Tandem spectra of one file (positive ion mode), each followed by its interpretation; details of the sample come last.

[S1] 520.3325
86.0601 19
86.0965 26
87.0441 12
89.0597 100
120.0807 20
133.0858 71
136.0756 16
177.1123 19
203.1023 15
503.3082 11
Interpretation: Ion formula C22H50NO12+; adduct and structure open. Likely class: Organooxygen compounds. Elutes at 2.2 min.
Fragment ions: 503.3082: C22H47O12+ (loss of NH3); 177.1123: C8H17O4+; 133.0858: C6H13O3+; 89.0597: C4H9O2+; 87.0441: C4H7O2+

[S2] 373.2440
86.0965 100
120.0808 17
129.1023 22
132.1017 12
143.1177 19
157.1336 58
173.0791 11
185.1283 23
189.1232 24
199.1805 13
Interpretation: C17H33N4O5+; most likely C17H32N4O5 as [M+H]+. No structure assigned. Likely class: Polypeptides. Elutes at 2.2 min.
Fragment ions: 199.1805: C11H23N2O+; 189.1232: C8H17N2O3+; 185.1283: C9H17N2O2+; 157.1336: C8H17N2O+; 143.1177: C7H15N2O+; 132.1017: C6H14NO2+; 129.1023: C6H13N2O+; 120.0808: C8H10N+; 86.0965: C5H12N+

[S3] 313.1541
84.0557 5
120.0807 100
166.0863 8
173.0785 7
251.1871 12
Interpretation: Phe-Phe, NC(Cc1ccccc1)C(=O)NC(Cc1ccccc1)C(=O)O or a close isomer (C18H20N2O3, [M+H]+). Likely class: Carboxylic acids and derivatives. Elutes at 2.2 min.
Fragment ions: 166.0863: C9H12NO2+; 120.0807: C8H10N+
Candidates for C18H20N2O3 [M+H]+, with the chance of each: Phe-Phe, NC(Cc1ccccc1)C(=O)NC(Cc1ccccc1)C(=O)O: 0.92; other: 0.08

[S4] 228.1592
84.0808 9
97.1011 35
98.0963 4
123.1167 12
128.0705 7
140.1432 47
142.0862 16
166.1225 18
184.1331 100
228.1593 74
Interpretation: Ion formula C12H22NO3+; adduct and structure open. Elutes at 2.3 min.
Fragment ions: 228.1593: precursor; 184.1331: C10H18NO2+ (loss of C2H4O); 166.1225: C10H16NO+ (loss of C2H6O2); 142.0862: C7H12NO2+ (loss of C5H10O); 140.1432: C9H18N+ (loss of C3H4O3); 128.0705: C6H10NO2+; 123.1167: C9H15+; 98.0963: C6H12N+; 97.1011: C7H13+; 84.0808: C5H10N+

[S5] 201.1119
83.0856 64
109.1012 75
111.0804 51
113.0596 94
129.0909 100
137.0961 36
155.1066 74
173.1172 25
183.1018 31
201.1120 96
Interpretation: Ion formula C10H17O4+; adduct and structure open. Elutes at 2.3 min.
Fragment ions: 201.1120: precursor; 183.1018: C10H15O3+ (loss of H2O); 173.1172: C9H17O3+ (loss of CO); 155.1066: C9H15O2+ (loss of CH2O2); 137.0961: C9H13O+ (loss of CH2O2 + H2O); 129.0909: C7H13O2+ (loss of C3H4O2); 113.0596: C6H9O2+ (loss of C4H8O2); 111.0804: C7H11O+ (loss of C3H6O3); 109.1012: C8H13+ (loss of C2H4O4); 83.0856: C6H11+

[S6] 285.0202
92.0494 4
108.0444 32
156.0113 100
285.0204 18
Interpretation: [M+H]+, C10H9ClN4O2S, O=S(=O)(Nc1ccc(Cl)nn1)c1ccc(N)cc1, Sulfachloropyridazine [level 2]. Compound class: Benzenoids > Benzene and substituted derivatives. Elutes at 2.4 min.
Fragment ions: 285.0204: precursor; 156.0113: C6H6NO2S+ (piece *S(=O)(=O)c1ccc(N)cc1); 108.0444: C6H6NO+; 92.0494: C6H6N+ (piece *c1ccc(N)cc1)

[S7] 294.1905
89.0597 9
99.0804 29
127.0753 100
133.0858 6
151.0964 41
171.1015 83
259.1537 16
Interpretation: C13H28NO6+; most likely C13H24O6 as [M+NH4]+. No structure assigned. Elutes at 2.4 min.
Fragment ions: 259.1537: C13H23O5+ (loss of H2O + NH3); 151.0964: C6H15O4+; 133.0858: C6H13O3+; 127.0753: C7H11O2+; 99.0804: C6H11O+; 89.0597: C4H9O2+
Candidates for C13H24O6 [M+NH4]+, with the chance of each: CC(=O)CCCCC(=O)OCCOCCOCCO (in silico): 0.17; other: 0.83

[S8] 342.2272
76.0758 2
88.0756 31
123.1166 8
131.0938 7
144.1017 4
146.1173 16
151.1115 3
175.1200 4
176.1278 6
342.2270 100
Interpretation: Tentative composition C18H32NO5+. This ion alone may not settle the call. Elutes at 2.5 min.
Fragment ions: 342.2270: precursor; 176.1278: C8H18NO3+; 151.1115: C10H15O+; 146.1173: C7H16NO2+; 144.1017: C7H14NO2+; 123.1166: C9H15+; 88.0756: C4H10NO+; 76.0758: C3H10NO+

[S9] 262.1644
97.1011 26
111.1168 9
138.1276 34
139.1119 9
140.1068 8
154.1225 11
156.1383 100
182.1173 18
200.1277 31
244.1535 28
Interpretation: Ion formula C12H24NO5+; adduct and structure open. Elutes at 2.6 min.
Fragment ions: 244.1535: C12H22NO4+ (loss of H2O); 200.1277: C10H18NO3+ (loss of C2H6O2); 182.1173: C10H16NO2+ (loss of C2H8O3); 156.1383: C9H18NO+; 154.1225: C9H16NO+; 140.1068: C8H14NO+; 139.1119: C9H15O+; 138.1276: C9H16N+; 111.1168: C8H15+; 97.1011: C7H13+

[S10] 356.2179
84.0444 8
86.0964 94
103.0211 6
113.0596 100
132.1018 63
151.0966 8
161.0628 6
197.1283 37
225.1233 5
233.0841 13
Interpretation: Ion formula C17H30N3O5+; adduct and structure open. Elutes at 2.6 min.
Fragment ions: 225.1233: C11H17N2O3+; 197.1283: C10H17N2O2+; 151.0966: C6H15O4+; 132.1018: C6H14NO2+; 113.0596: C6H9O2+; 86.0964: C5H12N+; 84.0444: C4H6NO+

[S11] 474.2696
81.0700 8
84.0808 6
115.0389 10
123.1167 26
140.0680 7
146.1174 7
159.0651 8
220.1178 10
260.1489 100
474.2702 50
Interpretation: C23H40NO9+; most likely C23H39NO9 as [M+H]+. No structure assigned. Likely class: Carboxylic acids and derivatives. Elutes at 2.6 min.
Fragment ions: 474.2702: precursor; 260.1489: C12H22NO5+; 220.1178: C9H18NO5+; 159.0651: C7H11O4+; 146.1174: C7H16NO2+; 123.1167: C9H15+; 115.0389: C5H7O3+; 84.0808: C5H10N+; 81.0700: C6H9+
Candidates for C23H39NO9 [M+H]+, with the chance of each: COC(=O)CCC(=O)OCCOCCN1C(C)(C)CC(OC(=O)CCC(=O)OC)CC1(C)C (in silico): 0.22; other: 0.78

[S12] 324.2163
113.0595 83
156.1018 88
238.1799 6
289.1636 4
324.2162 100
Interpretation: C18H30NO4+; most likely C18H29NO4 as [M+H]+. No structure assigned. Elutes at 2.7 min.
Fragment ions: 324.2162: precursor; 238.1799: C14H24NO2+ (loss of C4H6O2); 156.1018: C8H14NO2+; 113.0595: C6H9O2+

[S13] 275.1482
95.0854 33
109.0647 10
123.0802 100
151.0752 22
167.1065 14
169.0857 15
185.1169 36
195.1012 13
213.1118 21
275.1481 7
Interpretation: C13H23O6+; most likely C13H22O6 as [M+H]+. No structure assigned. Elutes at 2.7 min.
Fragment ions: 275.1481: precursor; 213.1118: C11H17O4+ (loss of C2H6O2); 195.1012: C11H15O3+ (loss of C2H8O3); 185.1169: C10H17O3+ (loss of C3H6O3); 169.0857: C9H13O3+; 167.1065: C10H15O2+; 151.0752: C9H11O2+; 123.0802: C8H11O+; 109.0647: C7H9O+; 95.0854: C7H11+

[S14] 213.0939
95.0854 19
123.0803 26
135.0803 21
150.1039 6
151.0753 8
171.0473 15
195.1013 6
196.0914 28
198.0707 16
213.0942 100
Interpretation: C11H17O2S+; most likely C11H16O2S as [M+H]+. No structure assigned. Elutes at 2.7 min.
Fragment ions: 213.0942: precursor; 198.0707: C10H14O2S+•; 196.0914: C11H16OS+•; 171.0473: C8H11O2S+ (loss of C3H6); 151.0753: C9H11O2+ (loss of C2H6S); 150.1039: C10H14O+•; 135.0803: C9H11O+ (loss of C2H6OS); 123.0803: C8H11O+ (loss of C3H6OS); 95.0854: C7H11+

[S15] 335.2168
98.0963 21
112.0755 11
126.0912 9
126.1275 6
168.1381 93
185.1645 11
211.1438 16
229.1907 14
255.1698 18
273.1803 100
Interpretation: C15H31N2O6+; most likely C15H30N2O6 as [M+H]+. No structure assigned. Likely class: Carboxylic acids and derivatives. Elutes at 2.7 min.
Fragment ions: 273.1803: C13H25N2O4+ (loss of C2H6O2); 255.1698: C13H23N2O3+ (loss of C2H8O3); 229.1907: C12H25N2O2+; 185.1645: C10H21N2O+; 168.1381: C10H18NO+; 126.1275: C8H16N+; 126.0912: C7H12NO+; 112.0755: C6H10NO+; 98.0963: C6H12N+
Candidates for C15H30N2O6 [M+H]+, with the chance of each: CC(CCNC(=O)OCCO)CC(C)(C)CNC(=O)OCCO: 0.19; CC(CNC(=O)OCCO)CC(C)(C)CCNC(=O)OCCO: 0.11; O=C(NCCCCCCCCCNC(=O)OCCO)OCCO (in silico): 0.04; other: 0.66

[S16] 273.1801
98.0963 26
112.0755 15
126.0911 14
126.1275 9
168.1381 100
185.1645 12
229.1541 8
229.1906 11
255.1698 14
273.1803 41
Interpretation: Ion formula C13H25N2O4+; adduct and structure open. Elutes at 2.7 min.
Fragment ions: 273.1803: precursor; 255.1698: C13H23N2O3+ (loss of H2O); 229.1906: C12H25N2O2+ (loss of CO2); 229.1541: C11H21N2O3+ (loss of C2H4O); 185.1645: C10H21N2O+ (loss of C3H4O3); 168.1381: C10H18NO+; 126.1275: C8H16N+; 126.0911: C7H12NO+; 112.0755: C6H10NO+; 98.0963: C6H12N+

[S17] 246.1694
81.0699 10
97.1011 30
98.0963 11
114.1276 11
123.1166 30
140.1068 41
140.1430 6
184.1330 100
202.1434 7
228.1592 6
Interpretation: Ion formula C12H24NO4+; adduct and structure open. Likely class: Carboxylic acids and derivatives. Elutes at 2.7 min.
Fragment ions: 228.1592: C12H22NO3+ (loss of H2O); 202.1434: C10H20NO3+ (loss of C2H4O); 184.1330: C10H18NO2+ (loss of C2H6O2); 140.1430: C9H18N+; 140.1068: C8H14NO+; 123.1166: C9H15+; 114.1276: C7H16N+; 98.0963: C6H12N+; 97.1011: C7H13+; 81.0699: C6H9+

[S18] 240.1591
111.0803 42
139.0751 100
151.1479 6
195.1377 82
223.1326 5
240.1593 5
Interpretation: Ion formula C13H22NO3+; adduct and structure open. Elutes at 2.7 min.
Fragment ions: 240.1593: precursor; 223.1326: C13H19O3+ (loss of NH3); 195.1377: C12H19O2+ (loss of CH3NO); 151.1479: C11H19+ (loss of C2H3NO3); 139.0751: C8H11O2+; 111.0803: C7H11O+

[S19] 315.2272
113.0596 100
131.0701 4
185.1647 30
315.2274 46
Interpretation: C16H31N2O4+; most likely C16H30N2O4 as [M+H]+. No structure assigned. Elutes at 2.9 min.
Fragment ions: 315.2274: precursor; 185.1647: C10H21N2O+; 131.0701: C6H11O3+; 113.0596: C6H9O2+

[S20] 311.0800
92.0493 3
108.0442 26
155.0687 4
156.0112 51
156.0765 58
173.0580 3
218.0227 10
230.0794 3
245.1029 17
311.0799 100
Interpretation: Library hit: Sulfadimethoxine; C12H14N4O4S; [M+H]+; COc1cc(NS(=O)(=O)c2ccc(N)cc2)nc(OC)n1. Compound class: Benzenoids / Benzene and substituted derivatives. Elutes at 2.9 min.
Fragment ions: 311.0799: precursor; 245.1029: C12H13N4O2+ (loss of H2O2S); 218.0227: C6H8N3O4S+ (piece *S(=O)(=O)Nc1cc(OC)nc(OC)n1); 156.0765: C6H10N3O2+ (piece *Nc1cc(OC)nc(OC)n1); 156.0112: C6H6NO2S+ (piece *S(=O)(=O)c1ccc(N)cc1); 108.0442: C6H6NO+; 92.0493: C6H6N+ (piece *c1ccc(N)cc1)

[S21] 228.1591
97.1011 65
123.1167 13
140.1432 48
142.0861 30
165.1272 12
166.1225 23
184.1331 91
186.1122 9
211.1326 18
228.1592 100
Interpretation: Ion formula C12H22NO3+; adduct and structure open. Elutes at 3.0 min.
Fragment ions: 228.1592: precursor; 211.1326: C12H19O3+ (loss of NH3); 186.1122: C9H16NO3+ (loss of C3H6); 184.1331: C10H18NO2+ (loss of C2H4O); 166.1225: C10H16NO+ (loss of C2H6O2); 165.1272: C11H17O+ (loss of CH5NO2); 142.0861: C7H12NO2+ (loss of C5H10O); 140.1432: C9H18N+ (loss of C3H4O3); 123.1167: C9H15+; 97.1011: C7H13+

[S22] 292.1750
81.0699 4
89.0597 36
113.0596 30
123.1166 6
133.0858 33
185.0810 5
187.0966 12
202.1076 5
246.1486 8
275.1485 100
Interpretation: Ion formula C13H26NO6+; adduct and structure open. Elutes at 3.0 min.
Fragment ions: 275.1485: C13H23O6+ (loss of NH3); 202.1076: C9H16NO4+ (loss of C4H10O2); 187.0966: C9H15O4+; 133.0858: C6H13O3+; 123.1166: C9H15+; 113.0596: C6H9O2+; 89.0597: C4H9O2+; 81.0699: C6H9+

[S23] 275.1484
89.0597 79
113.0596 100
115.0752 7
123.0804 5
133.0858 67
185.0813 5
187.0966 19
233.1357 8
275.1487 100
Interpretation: Ion formula C13H23O6+; adduct and structure open. Elutes at 3.0 min.
Fragment ions: 275.1487: precursor; 187.0966: C9H15O4+ (loss of C4H8O2); 185.0813: C9H13O4+ (loss of C4H10O2); 133.0858: C6H13O3+; 123.0804: C8H11O+; 115.0752: C6H11O2+; 113.0596: C6H9O2+; 89.0597: C4H9O2+

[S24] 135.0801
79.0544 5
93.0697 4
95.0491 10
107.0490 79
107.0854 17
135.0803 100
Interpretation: Ion formula C9H11O+; adduct and structure open. Likely class: Phenol ethers. Elutes at 3.1 min.
Fragment ions: 135.0803: precursor; 107.0854: C8H11+ (loss of CO); 107.0490: C7H7O+ (loss of C2H4); 95.0491: C6H7O+ (loss of C3H4); 93.0697: C7H9+ (loss of C2H2O); 79.0544: C6H7+ (loss of C3H4O)

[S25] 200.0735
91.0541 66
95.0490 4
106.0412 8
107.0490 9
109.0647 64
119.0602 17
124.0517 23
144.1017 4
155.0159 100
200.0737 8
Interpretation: Ion formula C9H14NO2S+; adduct and structure open. Likely class: Benzene and substituted derivatives. Elutes at 3.2 min.
Fragment ions: 200.0737: precursor; 155.0159: C7H7O2S+ (loss of C2H7N); 124.0517: C7H8O2+•; 109.0647: C7H9O+ (loss of C2H5NOS); 107.0490: C7H7O+ (loss of C2H7NOS); 95.0490: C6H7O+; 91.0541: C7H7+

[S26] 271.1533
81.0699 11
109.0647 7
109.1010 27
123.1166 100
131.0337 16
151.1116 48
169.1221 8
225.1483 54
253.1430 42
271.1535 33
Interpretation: Ion formula C14H23O5+; adduct and structure open. Elutes at 3.3 min.
Fragment ions: 271.1535: precursor; 253.1430: C14H21O4+ (loss of H2O); 225.1483: C13H21O3+ (loss of CH2O2); 169.1221: C10H17O2+; 151.1116: C10H15O+; 131.0337: C5H7O4+; 123.1166: C9H15+; 109.1010: C8H13+; 109.0647: C7H9O+; 81.0699: C6H9+

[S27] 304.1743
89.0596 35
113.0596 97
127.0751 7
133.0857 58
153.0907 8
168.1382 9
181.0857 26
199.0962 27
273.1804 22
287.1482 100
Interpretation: Tentative composition C14H26NO6+. Elutes at 3.3 min.
Fragment ions: 287.1482: C14H23O6+ (loss of NH3); 199.0962: C10H15O4+; 168.1382: C10H18NO+; 153.0907: C9H13O2+; 133.0857: C6H13O3+; 127.0751: C7H11O2+; 113.0596: C6H9O2+; 89.0596: C4H9O2+

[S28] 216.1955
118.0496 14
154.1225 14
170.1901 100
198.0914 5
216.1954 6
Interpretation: C12H26NO2+; most likely C12H25NO2 as [M+H]+. No structure assigned. Likely class: Carboxylic acids and derivatives. Elutes at 3.4 min.
Fragment ions: 216.1954: precursor; 170.1901: C11H24N+ (loss of CH2O2); 154.1225: C9H16NO+ (loss of C3H10O)
Candidates for C12H25NO2 [M+H]+, with the chance of each: 2-aminododecanoic acid, CCCCCCCCCCC(N)C(=O)O: 0.41; CC(C)CCCCCCCC(N)C(=O)O (in silico): 0.06; other: 0.53

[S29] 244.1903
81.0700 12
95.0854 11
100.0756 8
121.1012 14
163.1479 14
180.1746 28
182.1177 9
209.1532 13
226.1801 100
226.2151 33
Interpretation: C13H26NO3+; most likely C13H25NO3 as [M+H]+. No structure assigned. Elutes at 3.4 min.
Fragment ions: 226.1801: C13H24NO2+ (loss of H2O); 209.1532: C13H21O2+ (loss of H2O + NH3); 182.1177: C10H16NO2+ (loss of C3H10O); 180.1746: C12H22N+ (loss of CH2O2 + H2O); 163.1479: C12H19+ (loss of CH7NO3); 121.1012: C9H13+; 100.0756: C5H10NO+; 95.0854: C7H11+; 81.0700: C6H9+
Candidates for C13H25NO3 [M+H]+, with the chance of each: 13-amino-13-oxotridecanoic acid, NC(=O)CCCCCCCCCCCC(=O)O (in silico): 0.08; N-Undecanoylglycine, CCCCCCCCCCC(=O)NCC(=O)O: 0.05; NCCCC(=O)CCCCCCCCC(=O)O (in silico): 0.04; other: 0.83

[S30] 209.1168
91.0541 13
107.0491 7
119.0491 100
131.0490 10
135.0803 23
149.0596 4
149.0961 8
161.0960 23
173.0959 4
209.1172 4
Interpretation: Ion formula C12H17O3+; adduct and structure open. Elutes at 3.4 min.
Fragment ions: 209.1172: precursor; 173.0959: C12H13O+ (loss of 2 H2O); 161.0960: C11H13O+ (loss of CH4O2); 149.0961: C10H13O+ (loss of C2H4O2); 149.0596: C9H9O2+ (loss of C3H8O); 135.0803: C9H11O+ (loss of C3H6O2); 131.0490: C9H7O+ (loss of C3H10O2); 119.0491: C8H7O+ (loss of C4H10O2); 107.0491: C7H7O+; 91.0541: C7H7+

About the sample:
Species: Homo sapiens
Acquired on: Q Exactive
Clinical group: no disease reported
Extract: methanol-water (1:1)
Method: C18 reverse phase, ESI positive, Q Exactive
Material: tooth powder
Data set: phase2 1000 teeth
